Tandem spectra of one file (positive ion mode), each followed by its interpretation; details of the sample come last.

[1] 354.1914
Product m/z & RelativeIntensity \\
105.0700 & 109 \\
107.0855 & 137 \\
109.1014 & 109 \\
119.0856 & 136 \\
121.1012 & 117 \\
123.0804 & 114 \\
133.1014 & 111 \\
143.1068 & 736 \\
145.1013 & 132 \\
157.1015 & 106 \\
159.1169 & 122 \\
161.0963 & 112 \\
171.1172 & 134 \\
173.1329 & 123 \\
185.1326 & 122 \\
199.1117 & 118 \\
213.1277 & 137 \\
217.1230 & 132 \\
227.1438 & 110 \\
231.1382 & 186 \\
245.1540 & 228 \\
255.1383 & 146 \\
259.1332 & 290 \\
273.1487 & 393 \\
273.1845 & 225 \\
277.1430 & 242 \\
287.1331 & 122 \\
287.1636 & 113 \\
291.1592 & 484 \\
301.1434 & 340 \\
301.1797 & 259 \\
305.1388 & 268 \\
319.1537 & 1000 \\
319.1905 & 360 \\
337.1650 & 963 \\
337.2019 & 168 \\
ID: C18H28NO6+; most likely C18H24O6 as [M+NH4]+. No structure assigned. Retention time: 7.2 min.
Assigned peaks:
105.0700: C8H9+
107.0855: C8H11+
109.1014: C8H13+
119.0856: C9H11+
123.0804: C8H11O+
143.1068: C8H15O2+
157.1015: C12H13+ (C6H15NO6 lost)
159.1169: C12H15+ (C6H13NO6 lost)
161.0963: C11H13O+ (C7H15NO5 lost)
171.1172: C13H15+ (C5H13NO6 lost)
173.1329: C13H17+ (C5H11NO6 lost)
185.1326: C14H17+ (C4H11NO6 lost)
213.1277: C15H17O+ (C3H11NO5 lost)
217.1230: C14H17O2+ (C4H11NO4 lost)
227.1438: C16H19O+ (C2H9NO5 lost)
231.1382: C15H19O2+ (C3H9NO4 lost)
245.1540: C16H21O2+ (C2H7NO4 lost)
255.1383: C17H19O2+ (CH9NO4 lost)
259.1332: C16H19O3+ (C2H9NO3 lost)
273.1487: C17H21O3+ (CH7NO3 lost)
277.1430: C16H21O4+ (C2H7NO2 lost)
291.1592: C17H23O4+ (CH5NO2 lost)
301.1434: C18H21O4+ (2 H2O + NH3 lost)
305.1388: C17H21O5+ (CH7NO lost)
319.1537: C18H23O5+ (H2O + NH3 lost)
337.1650: C18H25O6+ (NH3 lost)

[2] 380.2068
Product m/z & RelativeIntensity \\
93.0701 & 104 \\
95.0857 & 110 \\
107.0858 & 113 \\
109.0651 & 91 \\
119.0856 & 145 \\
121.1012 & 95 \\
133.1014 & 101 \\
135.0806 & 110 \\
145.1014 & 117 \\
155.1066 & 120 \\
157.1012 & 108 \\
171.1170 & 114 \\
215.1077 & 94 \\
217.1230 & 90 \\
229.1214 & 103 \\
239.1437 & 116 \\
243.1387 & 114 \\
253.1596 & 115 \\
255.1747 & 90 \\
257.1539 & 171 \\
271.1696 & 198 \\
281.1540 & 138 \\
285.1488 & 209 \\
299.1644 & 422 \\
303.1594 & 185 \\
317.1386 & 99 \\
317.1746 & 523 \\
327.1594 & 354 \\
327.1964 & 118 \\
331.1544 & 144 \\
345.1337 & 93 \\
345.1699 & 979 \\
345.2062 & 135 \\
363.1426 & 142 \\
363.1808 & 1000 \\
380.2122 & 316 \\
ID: C20H30NO6+; most likely C20H26O6 as [M+NH4]+. No structure assigned. Retention time: 7.2 min.
Assigned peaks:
93.0701: C7H9+
95.0857: C7H11+
107.0858: C8H11+
109.0651: C7H9O+
119.0856: C9H11+
135.0806: C9H11O+
155.1066: C9H15O2+
157.1012: C12H13+
171.1170: C13H15+
215.1077: C14H15O2+ (C6H15NO4 lost)
217.1230: C14H17O2+ (C6H13NO4 lost)
239.1437: C17H19O+ (C3H11NO5 lost)
243.1387: C16H19O2+ (C4H11NO4 lost)
253.1596: C18H21O+ (C2H9NO5 lost)
255.1747: C18H23O+ (C2H7NO5 lost)
257.1539: C17H21O2+ (C3H9NO4 lost)
271.1696: C18H23O2+ (C2H7NO4 lost)
281.1540: C19H21O2+ (CH9NO4 lost)
285.1488: C18H21O3+ (C2H9NO3 lost)
299.1644: C19H23O3+ (CH7NO3 lost)
303.1594: C18H23O4+ (C2H7NO2 lost)
317.1386: C18H21O5+ (C2H9NO lost)
317.1746: C19H25O4+ (CH5NO2 lost)
327.1594: C20H23O4+ (2 H2O + NH3 lost)
331.1544: C19H23O5+ (CH7NO lost)
345.1699: C20H25O5+ (H2O + NH3 lost)
363.1808: C20H27O6+ (NH3 lost)

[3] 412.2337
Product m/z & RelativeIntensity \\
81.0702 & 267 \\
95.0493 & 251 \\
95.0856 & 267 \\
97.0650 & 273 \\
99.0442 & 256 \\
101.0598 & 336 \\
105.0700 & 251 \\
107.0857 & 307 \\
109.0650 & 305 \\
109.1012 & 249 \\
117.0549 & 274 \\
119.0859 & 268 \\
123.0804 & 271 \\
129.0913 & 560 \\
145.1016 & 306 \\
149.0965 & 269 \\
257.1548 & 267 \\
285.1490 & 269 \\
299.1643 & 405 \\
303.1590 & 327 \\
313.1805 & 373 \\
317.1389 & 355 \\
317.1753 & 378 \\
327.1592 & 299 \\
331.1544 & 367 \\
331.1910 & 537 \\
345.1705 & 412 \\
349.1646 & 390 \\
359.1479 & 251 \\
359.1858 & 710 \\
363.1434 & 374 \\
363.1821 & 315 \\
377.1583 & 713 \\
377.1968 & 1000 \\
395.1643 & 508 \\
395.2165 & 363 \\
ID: C21H34NO7+; most likely C21H30O7 as [M+NH4]+. No structure assigned. Retention time: 7.2 min.
Assigned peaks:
81.0702: C6H9+
95.0493: C6H7O+
95.0856: C7H11+
97.0650: C6H9O+
99.0442: C5H7O2+
101.0598: C5H9O2+
105.0700: C8H9+
107.0857: C8H11+
109.0650: C7H9O+
109.1012: C8H13+
117.0549: C5H9O3+
119.0859: C9H11+
123.0804: C8H11O+
129.0913: C7H13O2+
149.0965: C10H13O+
285.1490: C18H21O3+ (C3H13NO4 lost)
299.1643: C19H23O3+ (C2H11NO4 lost)
303.1590: C18H23O4+ (C3H11NO3 lost)
313.1805: C20H25O3+ (CH9NO4 lost)
317.1389: C18H21O5+ (C3H13NO2 lost)
317.1753: C19H25O4+ (C2H9NO3 lost)
327.1592: C20H23O4+ (CH11NO3 lost)
331.1544: C19H23O5+ (C2H11NO2 lost)
331.1910: C20H27O4+ (CH7NO3 lost)
345.1705: C20H25O5+ (CH9NO2 lost)
349.1646: C19H25O6+ (C2H9NO lost)
359.1858: C21H27O5+ (2 H2O + NH3 lost)
377.1968: C21H29O6+ (H2O + NH3 lost)

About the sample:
Source given for the study: Ocean Environmental Samples
Acquired on: Q Exactive
Method: Q Exactive
Title: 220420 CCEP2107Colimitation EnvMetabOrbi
